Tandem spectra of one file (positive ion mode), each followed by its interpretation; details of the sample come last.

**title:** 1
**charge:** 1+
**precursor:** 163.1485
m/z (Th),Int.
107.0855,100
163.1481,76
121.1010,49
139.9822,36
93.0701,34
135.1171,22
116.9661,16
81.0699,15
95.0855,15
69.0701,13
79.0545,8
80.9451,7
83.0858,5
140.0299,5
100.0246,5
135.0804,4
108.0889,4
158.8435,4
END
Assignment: The ion is C12H19+. It comes off at 174 s.
Peak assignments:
69.0701 = C5H9+ (loss of C7H10)
79.0545 = C6H7+ (loss of C6H12)
81.0699 = C6H9+ (loss of C6H10)
83.0858 = C6H11+ (loss of C6H8)
93.0701 = C7H9+ (loss of C5H10)
95.0855 = C7H11+ (loss of C5H8)
107.0855 = C8H11+ (loss of C4H8)
121.1010 = C9H13+ (loss of C3H6)
135.1171 = C10H15+ (loss of C2H4)
163.1481 = C12H19+ (precursor)

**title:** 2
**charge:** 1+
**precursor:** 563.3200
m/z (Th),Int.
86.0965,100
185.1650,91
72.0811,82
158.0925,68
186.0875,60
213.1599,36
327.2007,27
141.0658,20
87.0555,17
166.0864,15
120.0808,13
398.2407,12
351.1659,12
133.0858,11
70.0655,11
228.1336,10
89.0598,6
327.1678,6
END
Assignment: Ion C27H43N6O7+, likely [M+H]+ of C27H42N6O7; structure open. It comes off at 177 s.
Peak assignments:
70.0655 = C4H8N+
72.0811 = C4H10N+
86.0965 = C5H12N+
87.0555 = C3H7N2O+
120.0808 = C8H10N+
141.0658 = C6H9N2O2+
158.0925 = C6H12N3O2+
166.0864 = C9H12NO2+
185.1650 = C10H21N2O+
186.0875 = C7H12N3O3+
213.1599 = C11H21N2O2+
228.1336 = C10H18N3O3+
351.1659 = C16H23N4O5+
398.2407 = C18H32N5O5+ (loss of C9H11NO2)

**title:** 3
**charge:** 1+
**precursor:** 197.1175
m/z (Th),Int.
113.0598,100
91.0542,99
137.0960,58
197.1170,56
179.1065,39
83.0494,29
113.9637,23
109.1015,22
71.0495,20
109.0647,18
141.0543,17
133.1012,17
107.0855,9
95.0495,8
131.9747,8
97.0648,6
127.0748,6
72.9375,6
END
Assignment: The ion is C11H17O3+. It comes off at 178 s.
Peak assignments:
71.0495 = C4H7O+ (loss of C7H10O2)
83.0494 = C5H7O+ (loss of C6H10O2)
91.0542 = C7H7+ (loss of C4H10O3)
95.0495 = C6H7O+ (loss of C5H10O2)
97.0648 = C6H9O+ (loss of C5H8O2)
107.0855 = C8H11+ (loss of C3H6O3)
109.0647 = C7H9O+ (loss of C4H8O2)
109.1015 = C8H13+ (loss of C3H4O3)
113.0598 = C6H9O2+ (loss of C5H8O)
127.0748 = C7H11O2+ (loss of C4H6O)
133.1012 = C10H13+ (loss of CH2O2 + H2O)
137.0960 = C9H13O+ (loss of C2H4O2)
141.0543 = C7H9O3+ (loss of C4H8)
179.1065 = C11H15O2+ (loss of H2O)
197.1170 = C11H17O3+ (precursor)

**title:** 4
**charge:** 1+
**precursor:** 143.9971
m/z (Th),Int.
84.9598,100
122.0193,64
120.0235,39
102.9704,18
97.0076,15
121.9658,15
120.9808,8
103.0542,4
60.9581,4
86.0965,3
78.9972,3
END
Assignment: Unknown. It comes off at 179 s.

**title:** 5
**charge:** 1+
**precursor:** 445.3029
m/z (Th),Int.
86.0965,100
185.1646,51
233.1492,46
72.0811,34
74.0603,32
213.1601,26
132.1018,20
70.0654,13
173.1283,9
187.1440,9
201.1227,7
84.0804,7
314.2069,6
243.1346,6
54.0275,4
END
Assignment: Ion C21H41N4O6+, likely [M+H]+ of C21H40N4O6; structure open. It comes off at 180 s.
Peak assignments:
70.0654 = C4H8N+
72.0811 = C4H10N+
74.0603 = C3H8NO+
84.0804 = C5H10N+
86.0965 = C5H12N+
132.1018 = C6H14NO2+
173.1283 = C8H17N2O2+
185.1646 = C10H21N2O+
187.1440 = C9H19N2O2+
201.1227 = C9H17N2O3+
213.1601 = C11H21N2O2+
233.1492 = C10H21N2O4+
243.1346 = C11H19N2O4+
314.2069 = C15H28N3O4+ (loss of C6H13NO2)

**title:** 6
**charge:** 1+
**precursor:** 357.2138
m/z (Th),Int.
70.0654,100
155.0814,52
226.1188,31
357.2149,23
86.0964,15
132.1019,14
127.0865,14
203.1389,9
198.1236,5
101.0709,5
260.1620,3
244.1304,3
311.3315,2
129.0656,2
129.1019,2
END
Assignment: Ion C16H29N4O5+, likely [M+H]+ of C16H28N4O5; structure open. Class: Polypeptides. It comes off at 182 s.
Chance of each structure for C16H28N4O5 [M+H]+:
CC(C)CC(NC(=O)C(C)NC(=O)CNC(=O)C1CCCN1)C(=O)O (in silico), p=0.12
CCC(C)C(NC(=O)C(C)NC(=O)CNC(=O)C1CCCN1)C(=O)O (in silico), p=0.06
not listed, p=0.82
Peak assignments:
70.0654 = C4H8N+
86.0964 = C5H12N+
101.0709 = C4H9N2O+
127.0865 = C6H11N2O+
132.1019 = C6H14NO2+
155.0814 = C7H11N2O2+
198.1236 = C9H16N3O2+ (loss of C7H13NO3)
203.1389 = C9H19N2O3+ (loss of C7H10N2O2)
226.1188 = C10H16N3O3+ (loss of C6H13NO2)
357.2149 = C16H29N4O5+ (precursor)

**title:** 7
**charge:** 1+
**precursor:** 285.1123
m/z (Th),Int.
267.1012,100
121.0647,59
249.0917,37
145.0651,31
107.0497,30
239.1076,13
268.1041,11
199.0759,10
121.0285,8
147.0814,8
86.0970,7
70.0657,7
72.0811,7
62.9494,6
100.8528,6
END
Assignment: Ion C17H17O4+, likely [M+H]+ of C17H16O4; structure open. It comes off at 188 s.
Peak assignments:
107.0497 = C7H7O+ (loss of C10H10O3)
121.0285 = C7H5O2+ (loss of C10H12O2)
121.0647 = C8H9O+ (loss of C9H8O3)
145.0651 = C10H9O+ (loss of C7H8O3)
147.0814 = C10H11O+ (loss of C7H6O3)
199.0759 = C13H11O2+ (loss of C4H6O2)
239.1076 = C16H15O2+ (loss of CH2O2)
249.0917 = C17H13O2+ (loss of 2 H2O)
267.1012 = C17H15O3+ (loss of H2O)

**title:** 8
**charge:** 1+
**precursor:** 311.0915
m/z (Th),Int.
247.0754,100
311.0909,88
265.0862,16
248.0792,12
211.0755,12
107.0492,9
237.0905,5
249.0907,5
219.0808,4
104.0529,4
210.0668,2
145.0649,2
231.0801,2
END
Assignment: Ion C18H15O5+, likely [M+H]+ of C18H14O5; structure open. It comes off at 192 s.
Peak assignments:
107.0492 = C7H7O+
211.0755 = C14H11O2+ (loss of C4H4O3)
237.0905 = C16H13O2+ (loss of C2H2O3)
247.0754 = C17H11O2+ (loss of CH2O2 + H2O)
249.0907 = C17H13O2+ (loss of CH2O3)
265.0862 = C17H13O3+ (loss of CH2O2)
311.0909 = C18H15O5+ (precursor)

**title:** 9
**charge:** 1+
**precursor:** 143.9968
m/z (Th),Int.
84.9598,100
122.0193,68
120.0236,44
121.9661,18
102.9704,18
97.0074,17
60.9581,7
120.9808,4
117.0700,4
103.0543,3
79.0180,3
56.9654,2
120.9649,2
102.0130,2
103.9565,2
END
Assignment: No confident match or formula. It comes off at 193 s.

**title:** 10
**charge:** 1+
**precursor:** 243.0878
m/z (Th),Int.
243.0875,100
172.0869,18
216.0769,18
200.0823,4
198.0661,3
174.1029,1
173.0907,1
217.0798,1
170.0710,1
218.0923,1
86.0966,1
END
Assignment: [M+H]+, C12H10N4O2, Cc1cc2nc3[nH]c(=O)[nH]c(=O)c3nc2cc1C, lumichrome [level 2]. Belongs to Organoheterocyclic compounds > Pteridines and derivatives. It comes off at 194 s.
Peak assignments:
170.0710 = C10H8N3+ (loss of C2H3NO2)
172.0869 = C10H10N3+ (loss of C2HNO2)
198.0661 = C11H8N3O+ (loss of CH3NO)
200.0823 = C11H10N3O+ (loss of HNCO)
216.0769 = C11H10N3O2+ (loss of HCN)
243.0875 = C12H11N4O2+ (precursor)

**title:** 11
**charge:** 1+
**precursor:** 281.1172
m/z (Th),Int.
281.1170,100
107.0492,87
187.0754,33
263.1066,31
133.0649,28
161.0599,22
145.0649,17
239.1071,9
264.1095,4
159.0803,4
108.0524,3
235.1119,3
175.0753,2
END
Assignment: The ion is C18H17O3+. It comes off at 194 s.
Peak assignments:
107.0492 = C7H7O+ (loss of C11H10O2)
133.0649 = C9H9O+ (loss of C9H8O2)
145.0649 = C10H9O+ (loss of C8H8O2)
159.0803 = C11H11O+ (loss of C7H6O2)
161.0599 = C10H9O2+ (loss of C8H8O)
187.0754 = C12H11O2+ (loss of C6H6O)
239.1071 = C16H15O2+ (loss of C2H2O)
263.1066 = C18H15O2+ (loss of H2O)
281.1170 = C18H17O3+ (precursor)

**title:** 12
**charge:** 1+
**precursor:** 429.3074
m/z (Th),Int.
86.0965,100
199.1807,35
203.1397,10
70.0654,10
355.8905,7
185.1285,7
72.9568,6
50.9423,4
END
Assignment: Ion C21H41N4O5+, likely [M+H]+ of C21H40N4O5; structure open. It comes off at 198 s.
Peak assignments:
70.0654 = C4H8N+
86.0965 = C5H12N+
185.1285 = C9H17N2O2+
199.1807 = C11H23N2O+
203.1397 = C9H19N2O3+

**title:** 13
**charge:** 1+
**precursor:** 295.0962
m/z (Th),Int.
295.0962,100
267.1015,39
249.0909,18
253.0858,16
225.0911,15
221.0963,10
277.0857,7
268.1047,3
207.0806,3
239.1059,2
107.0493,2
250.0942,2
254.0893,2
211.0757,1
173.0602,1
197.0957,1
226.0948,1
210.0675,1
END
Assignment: The ion is C18H15O4+. It comes off at 203 s.
Peak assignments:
107.0493 = C7H7O+ (loss of C11H8O3)
207.0806 = C15H11O+ (loss of C3H4O3)
221.0963 = C16H13O+ (loss of C2H2O3)
225.0911 = C15H13O2+ (loss of C3H2O2)
239.1059 = C16H15O2+ (loss of C2O2)
249.0909 = C17H13O2+ (loss of CH2O2)
253.0858 = C16H13O3+ (loss of C2H2O)
267.1015 = C17H15O3+ (loss of CO)
277.0857 = C18H13O3+ (loss of H2O)
295.0962 = C18H15O4+ (precursor)

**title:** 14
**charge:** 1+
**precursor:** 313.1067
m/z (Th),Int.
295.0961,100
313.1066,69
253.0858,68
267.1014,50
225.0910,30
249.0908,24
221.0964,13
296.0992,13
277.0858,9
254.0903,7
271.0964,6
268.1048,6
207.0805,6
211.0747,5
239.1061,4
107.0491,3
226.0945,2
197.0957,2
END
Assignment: Ion C18H17O5+, likely [M+H]+ of C18H16O5; structure open. It comes off at 203 s.
Peak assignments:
207.0805 = C15H11O+ (loss of C3H6O4)
211.0747 = C14H11O2+ (loss of C4H6O3)
221.0964 = C16H13O+ (loss of C2H4O4)
225.0910 = C15H13O2+ (loss of C3H4O3)
239.1061 = C16H15O2+ (loss of C2H2O3)
249.0908 = C17H13O2+ (loss of CH2O2 + H2O)
253.0858 = C16H13O3+ (loss of C2H4O2)
267.1014 = C17H15O3+ (loss of CH2O2)
271.0964 = C16H15O4+ (loss of C2H2O)
277.0858 = C18H13O3+ (loss of 2 H2O)
295.0961 = C18H15O4+ (loss of H2O)
313.1066 = C18H17O5+ (precursor)

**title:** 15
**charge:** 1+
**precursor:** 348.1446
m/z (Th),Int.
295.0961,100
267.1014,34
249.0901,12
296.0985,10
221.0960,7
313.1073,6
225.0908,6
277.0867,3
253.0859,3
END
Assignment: Ion C18H22NO6+, likely [M+NH4]+ of C18H18O6; structure open. It comes off at 204 s.
Chance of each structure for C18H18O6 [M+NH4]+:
O=C(O)CCc1ccc(O)c(-c2cc(CCC(=O)O)ccc2O)c1, p=0.09
2,2-bis(3-hydroxyphenyl)hexanedioic acid, O=C(O)CCCC(C(=O)O)(c1cccc(O)c1)c1cccc(O)c1, p=0.04
O=C(O)CCc1cccc(O)c1-c1c(O)cccc1CCC(=O)O (in silico), p=0.03
not listed, p=0.84
Peak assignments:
221.0960 = C16H13O+ (loss of C2H9NO5)
225.0908 = C15H13O2+ (loss of C3H9NO4)
249.0901 = C17H13O2+ (loss of CH9NO4)
267.1014 = C17H15O3+ (loss of CH7NO3)
295.0961 = C18H15O4+ (loss of 2 H2O + NH3)
313.1073 = C18H17O5+ (loss of H2O + NH3)

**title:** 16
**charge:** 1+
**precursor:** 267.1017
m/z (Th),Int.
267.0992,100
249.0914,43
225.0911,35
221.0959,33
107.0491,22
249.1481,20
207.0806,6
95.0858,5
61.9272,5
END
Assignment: Unassigned. It comes off at 204 s.

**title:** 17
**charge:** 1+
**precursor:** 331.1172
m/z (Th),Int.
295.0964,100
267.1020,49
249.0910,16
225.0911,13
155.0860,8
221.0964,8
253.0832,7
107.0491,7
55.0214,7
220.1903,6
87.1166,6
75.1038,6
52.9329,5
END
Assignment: Ion C18H19O6+, likely [M+H]+ of C18H18O6; structure open. It comes off at 205 s.
Chance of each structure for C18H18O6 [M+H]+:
O=C(O)CCc1ccc(O)c(-c2cc(CCC(=O)O)ccc2O)c1, p=0.26
O=C(O)CCc1ccc(Oc2cc(CCC(=O)O)ccc2O)cc1, p=0.08
not listed, p=0.66
Peak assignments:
107.0491 = C7H7O+
155.0860 = C12H11+ (loss of C6H8O6)
221.0964 = C16H13O+ (loss of C2H6O5)
225.0911 = C15H13O2+ (loss of C3H6O4)
249.0910 = C17H13O2+ (loss of CH6O4)
267.1020 = C17H15O3+ (loss of CH2O2 + H2O)
295.0964 = C18H15O4+ (loss of 2 H2O)

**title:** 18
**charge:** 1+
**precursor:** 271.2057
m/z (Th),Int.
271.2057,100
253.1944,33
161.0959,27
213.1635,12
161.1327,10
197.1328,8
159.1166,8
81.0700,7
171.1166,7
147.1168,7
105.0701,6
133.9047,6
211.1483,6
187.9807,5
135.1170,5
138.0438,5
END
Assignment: The ion is C19H27O+. It comes off at 209 s.
Peak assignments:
81.0700 = C6H9+ (loss of C13H18O)
105.0701 = C8H9+ (loss of C11H18O)
135.1170 = C10H15+ (loss of C9H12O)
147.1168 = C11H15+ (loss of C8H12O)
159.1166 = C12H15+ (loss of C7H12O)
161.0959 = C11H13O+ (loss of C8H14)
161.1327 = C12H17+ (loss of C7H10O)
171.1166 = C13H15+ (loss of C6H12O)
197.1328 = C15H17+ (loss of C4H10O)
211.1483 = C16H19+ (loss of C3H8O)
213.1635 = C16H21+ (loss of C3H6O)
253.1944 = C19H25+ (loss of H2O)
271.2057 = C19H27O+ (precursor)

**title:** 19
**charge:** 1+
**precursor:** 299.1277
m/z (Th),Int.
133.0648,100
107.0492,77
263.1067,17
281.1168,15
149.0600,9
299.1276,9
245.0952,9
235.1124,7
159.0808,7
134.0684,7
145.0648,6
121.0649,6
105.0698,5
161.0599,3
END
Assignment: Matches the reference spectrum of Enterolactone. Formula C18H18O4, ion [M+H]+, structure O=C1OCC(Cc2cccc(O)c2)C1Cc1cccc(O)c1. Class: Furanoid lignans. It comes off at 215 s.
Peak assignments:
105.0698 = C8H9+ (loss of C10H10O4)
107.0492 = C7H7O+ from *Cc1cccc(O)c1
121.0649 = C8H9O+ (loss of C10H10O3)
133.0648 = C9H9O+ (loss of C9H10O3)
145.0648 = C10H9O+ (loss of C8H10O3)
149.0600 = C9H9O2+ (loss of C9H10O2)
159.0808 = C11H11O+ (loss of C7H8O3)
161.0599 = C10H9O2+ (loss of C8H10O2)
235.1124 = C17H15O+ (loss of CH2O2 + H2O)
245.0952 = C18H13O+ (loss of 3 H2O)
263.1067 = C18H15O2+ (loss of 2 H2O)
281.1168 = C18H17O3+ (loss of H2O)
299.1276 = C18H19O4+ (precursor)

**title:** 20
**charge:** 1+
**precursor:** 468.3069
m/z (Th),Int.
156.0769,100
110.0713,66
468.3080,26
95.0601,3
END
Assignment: The ion is C24H42N3O6+. Class: Carboxylic acids and derivatives. It comes off at 215 s.
Peak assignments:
110.0713 = C5H8N3+
156.0769 = C6H10N3O2+
468.3080 = C24H42N3O6+ (precursor)

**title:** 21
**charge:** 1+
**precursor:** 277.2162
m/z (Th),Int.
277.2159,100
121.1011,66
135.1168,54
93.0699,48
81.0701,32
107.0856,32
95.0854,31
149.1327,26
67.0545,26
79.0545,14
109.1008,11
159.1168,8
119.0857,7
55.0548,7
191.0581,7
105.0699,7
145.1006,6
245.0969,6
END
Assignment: The ion is C18H29O2+. Class: Fatty Acyls. It comes off at 215 s.
Peak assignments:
55.0548 = C4H7+
67.0545 = C5H7+
79.0545 = C6H7+ (loss of C12H22O2)
81.0701 = C6H9+ (loss of C12H20O2)
93.0699 = C7H9+ (loss of C11H20O2)
95.0854 = C7H11+ (loss of C11H18O2)
105.0699 = C8H9+ (loss of C10H20O2)
107.0856 = C8H11+ (loss of C10H18O2)
109.1008 = C8H13+ (loss of C10H16O2)
119.0857 = C9H11+ (loss of C9H18O2)
121.1011 = C9H13+ (loss of C9H16O2)
135.1168 = C10H15+ (loss of C8H14O2)
145.1006 = C11H13+ (loss of C7H16O2)
149.1327 = C11H17+ (loss of C7H12O2)
159.1168 = C12H15+ (loss of C6H14O2)
277.2159 = C18H29O2+ (precursor)

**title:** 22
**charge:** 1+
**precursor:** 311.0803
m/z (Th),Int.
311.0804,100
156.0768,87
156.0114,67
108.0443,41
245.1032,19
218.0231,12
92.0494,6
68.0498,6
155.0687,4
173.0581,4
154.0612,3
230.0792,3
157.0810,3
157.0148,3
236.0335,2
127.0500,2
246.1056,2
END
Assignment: Sulfadimethoxine, C12H14N4O4S, [M+H]+, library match (level 2). SMILES COc1cc(NS(=O)(=O)c2ccc(N)cc2)nc(OC)n1 Alternative with the same formula: Sulfadoxine (COc1ncnc(NS(=O)(=O)c2ccc(N)cc2)c1OC). (Benzene and substituted derivatives). It comes off at 218 s.
Peak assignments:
92.0494 = C6H6N+
108.0443 = C6H6NO+
127.0500 = C5H7N2O2+ (loss of C7H8N2O2S)
154.0612 = C6H8N3O2+ (loss of C6H7NO2S)
156.0114 = C6H6NO2S+ (loss of C6H9N3O2)
156.0768 = C6H10N3O2+ (loss of C6H5NO2S)
218.0231 = C6H8N3O4S+ (loss of C6H7N)
245.1032 = C12H13N4O2+ (loss of H2O2S)
311.0804 = C12H15N4O4S+ (precursor)

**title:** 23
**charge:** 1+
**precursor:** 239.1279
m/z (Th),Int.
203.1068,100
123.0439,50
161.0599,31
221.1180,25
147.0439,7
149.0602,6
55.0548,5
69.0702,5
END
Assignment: Ion C13H19O4+, likely [M+H]+ of C13H18O4; structure open. It comes off at 222 s.
Chance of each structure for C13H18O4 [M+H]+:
7-(3,5-dihydroxyphenyl)heptanoic acid, O=C(O)CCCCCCc1cc(O)cc(O)c1 (in silico), p=0.19
not listed, p=0.81
Peak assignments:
55.0548 = C4H7+ (loss of C9H12O4)
69.0702 = C5H9+ (loss of C8H10O4)
123.0439 = C7H7O2+ (loss of C6H12O2)
149.0602 = C9H9O2+ (loss of C4H10O2)
161.0599 = C10H9O2+ (loss of C3H10O2)
203.1068 = C13H15O2+ (loss of 2 H2O)
221.1180 = C13H17O3+ (loss of H2O)

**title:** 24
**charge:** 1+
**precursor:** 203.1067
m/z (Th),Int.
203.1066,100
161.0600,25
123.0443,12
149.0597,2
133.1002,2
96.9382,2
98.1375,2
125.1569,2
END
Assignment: The ion is C13H15O2+. May be an in-source fragment. It comes off at 222 s.
Peak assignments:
123.0443 = C7H7O2+ (loss of C6H8)
149.0597 = C9H9O2+ (loss of C4H6)
161.0600 = C10H9O2+ (loss of C3H6)
203.1066 = C13H15O2+ (precursor)

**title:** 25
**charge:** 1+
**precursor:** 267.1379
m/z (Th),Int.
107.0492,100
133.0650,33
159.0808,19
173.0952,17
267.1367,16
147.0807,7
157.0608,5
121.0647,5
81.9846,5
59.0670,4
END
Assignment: The ion is C18H19O2+. It comes off at 222 s.
Peak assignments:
107.0492 = C7H7O+ (loss of C11H12O)
121.0647 = C8H9O+ (loss of C10H10O)
133.0650 = C9H9O+ (loss of C9H10O)
147.0807 = C10H11O+ (loss of C8H8O)
159.0808 = C11H11O+ (loss of C7H8O)
173.0952 = C12H13O+ (loss of C6H6O)
267.1367 = C18H19O2+ (precursor)

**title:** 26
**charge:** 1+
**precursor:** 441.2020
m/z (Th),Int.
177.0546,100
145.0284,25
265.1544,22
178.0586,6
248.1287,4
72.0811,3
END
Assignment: Level 2: Diferuloyl putrescine | C24H28N2O6 | [M+H]+ | COc1cc(C=CC(=O)NCCCCNC(=O)C=Cc2ccc(O)c(OC)c2)ccc1O. Class: Benzenoids > Phenols. It comes off at 227 s.
Peak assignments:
145.0284 = C9H5O2+
177.0546 = C10H9O3+ feruloyl acylium
248.1287 = C14H18NO3+ from *CCCCNC(=O)C=Cc1ccc(O)c(OC)c1
265.1544 = C14H21N2O3+ from *NCCCCNC(=O)C=Cc1ccc(O)c(OC)c1

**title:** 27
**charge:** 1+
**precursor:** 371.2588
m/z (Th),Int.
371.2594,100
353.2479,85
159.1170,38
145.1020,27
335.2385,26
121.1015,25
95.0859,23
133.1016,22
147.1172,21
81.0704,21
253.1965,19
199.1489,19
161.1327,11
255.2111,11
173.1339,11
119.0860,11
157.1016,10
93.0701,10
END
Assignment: The ion is C24H35O3+. Class: Steroids and steroid derivatives. It comes off at 231 s.
Peak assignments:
81.0704 = C6H9+
93.0701 = C7H9+
95.0859 = C7H11+
119.0860 = C9H11+
121.1015 = C9H13+
133.1016 = C10H13+
145.1020 = C11H13+
147.1172 = C11H15+
157.1016 = C12H13+
159.1170 = C12H15+
161.1327 = C12H17+
199.1489 = C15H19+ (loss of C9H16O3)
255.2111 = C19H27+ (loss of C5H8O3)
353.2479 = C24H33O2+ (loss of H2O)
371.2594 = C24H35O3+ (precursor)

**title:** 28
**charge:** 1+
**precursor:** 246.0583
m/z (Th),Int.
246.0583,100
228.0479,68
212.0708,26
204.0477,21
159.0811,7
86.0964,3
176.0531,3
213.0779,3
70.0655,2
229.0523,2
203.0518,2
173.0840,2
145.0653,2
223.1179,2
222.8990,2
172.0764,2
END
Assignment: Ion C13H12NO2S+, likely [M+H]+ of C13H11NO2S; structure open. It comes off at 234 s.
Peak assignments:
159.0811 = C11H11O+ (loss of C2HNOS)
176.0531 = C10H10NS+ (loss of C3H2O2)
204.0477 = C11H10NOS+ (loss of C2H2O)
212.0708 = C13H10NO2+ (loss of H2S)
228.0479 = C13H10NOS+ (loss of H2O)
246.0583 = C13H12NO2S+ (precursor)

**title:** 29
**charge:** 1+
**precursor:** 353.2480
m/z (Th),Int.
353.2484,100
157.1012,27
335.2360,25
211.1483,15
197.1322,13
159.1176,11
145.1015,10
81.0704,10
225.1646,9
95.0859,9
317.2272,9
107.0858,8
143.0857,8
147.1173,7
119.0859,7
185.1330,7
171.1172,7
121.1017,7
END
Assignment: The ion is C24H33O2+. Class: Steroids and steroid derivatives. It comes off at 237 s.
Peak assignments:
81.0704 = C6H9+
95.0859 = C7H11+
107.0858 = C8H11+
119.0859 = C9H11+
121.1017 = C9H13+
143.0857 = C11H11+
145.1015 = C11H13+
147.1173 = C11H15+
157.1012 = C12H13+ (loss of C12H20O2)
159.1176 = C12H15+ (loss of C12H18O2)
171.1172 = C13H15+ (loss of C11H18O2)
185.1330 = C14H17+ (loss of C10H16O2)
197.1322 = C15H17+ (loss of C9H16O2)
211.1483 = C16H19+ (loss of C8H14O2)
225.1646 = C17H21+ (loss of C7H12O2)
317.2272 = C24H29+ (loss of 2 H2O)
335.2360 = C24H31O+ (loss of H2O)
353.2484 = C24H33O2+ (precursor)

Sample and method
Organism or sample type: Rattus
MS platform: Q Exactive
Preparation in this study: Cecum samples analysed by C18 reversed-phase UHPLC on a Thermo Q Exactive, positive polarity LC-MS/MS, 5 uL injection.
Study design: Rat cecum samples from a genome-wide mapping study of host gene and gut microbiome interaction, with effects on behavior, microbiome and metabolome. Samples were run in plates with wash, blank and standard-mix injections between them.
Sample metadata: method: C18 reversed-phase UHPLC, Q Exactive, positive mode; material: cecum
Project: SEED - Rat Cecum
MassIVE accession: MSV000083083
